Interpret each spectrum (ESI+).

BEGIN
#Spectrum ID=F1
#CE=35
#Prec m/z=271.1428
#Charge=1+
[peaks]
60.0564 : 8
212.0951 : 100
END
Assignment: Level 4: C16H18N2O2 | [M+H]+. Elutes at 18.8 min.

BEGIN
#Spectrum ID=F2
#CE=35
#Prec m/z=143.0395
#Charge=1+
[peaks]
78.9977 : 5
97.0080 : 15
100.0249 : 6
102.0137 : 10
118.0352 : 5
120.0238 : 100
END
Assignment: No annotation. Elutes at 19.6 min.

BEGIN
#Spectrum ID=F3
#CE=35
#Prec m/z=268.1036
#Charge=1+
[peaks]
98.9402 : 12
108.8946 : 15
136.0618 : 100 [C5H6N5+]
152.1669 : 14
168.0730 : 14
END
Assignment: Ion formula C10H14N5O4+; adduct and structure open. Estimated probability 0.92. Elutes at 21.0 min.
Ranked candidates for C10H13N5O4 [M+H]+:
- 0.27 Adenosine, Nc1ncnc2c1ncn2C1OC(CO)C(O)C1O
- 0.03 2-(hydroxymethyl)-5-(2-imino-1H-purin-9-yl)oxolane-3,4-diol, N=c1nc2c(c[nH]1)ncn2C1OC(CO)C(O)C1O
- 0.70 none of these

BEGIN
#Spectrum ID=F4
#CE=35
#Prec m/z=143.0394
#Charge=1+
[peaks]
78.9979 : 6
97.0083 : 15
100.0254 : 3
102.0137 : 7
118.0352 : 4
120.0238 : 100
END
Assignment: No confident match or formula. Elutes at 21.1 min.

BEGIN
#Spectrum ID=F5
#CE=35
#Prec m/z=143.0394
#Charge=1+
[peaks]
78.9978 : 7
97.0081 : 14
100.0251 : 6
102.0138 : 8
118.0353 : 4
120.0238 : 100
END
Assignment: Unassigned. Elutes at 21.9 min.

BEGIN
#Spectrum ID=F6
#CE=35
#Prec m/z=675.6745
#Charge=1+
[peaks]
57.0707 : 25 [C4H9+]
69.0706 : 66 [C5H9+]
71.0863 : 44 [C5H11+]
81.0705 : 48 [C6H9+]
83.0861 : 88 [C6H11+]
95.0860 : 59 [C7H11+]
97.1016 : 100 [C7H13+]
100.0762 : 31 [C5H10NO+]
109.1014 : 30 [C8H13+]
111.1172 : 47 [C8H15+]
114.0916 : 36 [C6H12NO+]
121.1014 : 31 [C9H13+]
125.0963 : 30 [C8H13O+]
135.1170 : 41 [C10H15+]
149.1326 : 28 [C11H17+]
163.1484 : 21 [C12H19+]
303.3050 : 22 [C22H39+]
321.3161 : 21 [C22H41O+]
END
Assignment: Ion formula C44H87N2O2+; adduct and structure open. Estimated probability 1.00. Elutes at 23.1 min.

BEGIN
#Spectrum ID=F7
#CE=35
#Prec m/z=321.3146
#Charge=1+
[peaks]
67.0552 : 32 [C5H7+]
69.0706 : 100 [C5H9+]
71.0863 : 17 [C5H11+]
81.0705 : 71 [C6H9+]
83.0861 : 94 [C6H11+]
85.1019 : 19 [C6H13+]
93.0704 : 18 [C7H9+]
95.0861 : 77 [C7H11+]
97.1017 : 100 [C7H13+]
109.1017 : 56 [C8H13+]
111.0809 : 19 [C7H11O+]
111.1170 : 40 [C8H15+]
121.1021 : 22 [C9H13+]
123.1173 : 25 [C9H15+]
135.1176 : 22 [C10H15+]
149.1329 : 25 [C11H17+]
303.3051 : 21 [C22H39+ (H2O lost)]
321.3159 : 27 [C22H41O+ precursor]
END
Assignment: Ion formula C22H41O+; adduct and structure open. Class: Fatty Acyls. Estimated probability 1.00. Co-elutes with F6, which gives this ion as a fragment: possibly formed in the source. Elutes at 23.2 min.

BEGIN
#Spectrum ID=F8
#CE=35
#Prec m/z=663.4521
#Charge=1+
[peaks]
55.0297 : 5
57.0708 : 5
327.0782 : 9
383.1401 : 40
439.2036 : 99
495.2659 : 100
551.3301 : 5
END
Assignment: Unknown. Elutes at 23.3 min.

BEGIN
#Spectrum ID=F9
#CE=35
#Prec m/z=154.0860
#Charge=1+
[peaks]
75.9799 : 32
81.0709 : 44 [C6H9+ (C2H3NO2 lost)]
126.0918 : 100 [C7H12NO+ (CO lost)]
END
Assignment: Ion formula C8H12NO2+; adduct and structure open. Estimated probability 0.97. Elutes at 23.7 min.

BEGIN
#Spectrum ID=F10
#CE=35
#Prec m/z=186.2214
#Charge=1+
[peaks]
57.0706 : 100 [C4H9+]
71.0865 : 59 [C5H11+]
81.0707 : 24
85.1021 : 58 [C6H13+]
186.2221 : 72 [C12H28N+ precursor]
END
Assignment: Ion formula C12H28N+; adduct and structure open. Estimated probability 1.00. Elutes at 24.4 min.

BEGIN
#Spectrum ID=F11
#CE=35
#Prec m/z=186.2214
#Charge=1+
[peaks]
57.0708 : 56 [C4H9+]
71.0862 : 100 [C5H11+]
85.1019 : 41 [C6H13+]
87.1192 : 19
158.8269 : 18
186.2225 : 72 [C12H28N+ precursor]
END
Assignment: Ion formula C12H28N+; adduct and structure open. Estimated probability 1.00. Elutes at 24.8 min.

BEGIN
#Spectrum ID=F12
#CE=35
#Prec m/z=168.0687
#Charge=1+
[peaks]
58.0660 : 2 [C3H8N+]
123.0110 : 15 [C3H7O3S+ (C2H7N lost)]
168.0688 : 100 [C5H14NO3S+ precursor]
END
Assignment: Ion formula C5H14NO3S+; adduct and structure open. May be an in-source fragment. Estimated probability 0.99. Elutes at 25.0 min.

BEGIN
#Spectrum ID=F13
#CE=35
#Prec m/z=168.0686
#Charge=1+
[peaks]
79.9434 : 2
86.0971 : 2 [C5H12N+ (H2O3S lost)]
123.0112 : 17 [C3H7O3S+ (C2H7N lost)]
168.0690 : 100 [C5H14NO3S+ precursor]
END
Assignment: Ion formula C5H14NO3S+; adduct and structure open. May be an in-source fragment. Estimated probability 0.92. Elutes at 27.3 min.

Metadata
Organism: Homo sapiens
Mass spectrometer: Thermo Q Exactive Orbitrap
Study design: Primary NK cells from human blood and mouse spleen were profiled by metabolomics either freshly isolated or after 3 days of IL-2/IL-15 culture. The design compares naive and cytokine-activated NK cells.
Preparation in this study: Cells rinsed in ice-cold ammonium acetate, extracted with 80% methanol, dried, resuspended in water/acetonitrile; ZIC-pHILIC HILIC column, Q-Exactive, polarity switching, MS1 resolution 70,000.
Sample: time: day 3; treatment: IL-2 and IL-15 stimulation; material: primary NK cells from blood
Dataset: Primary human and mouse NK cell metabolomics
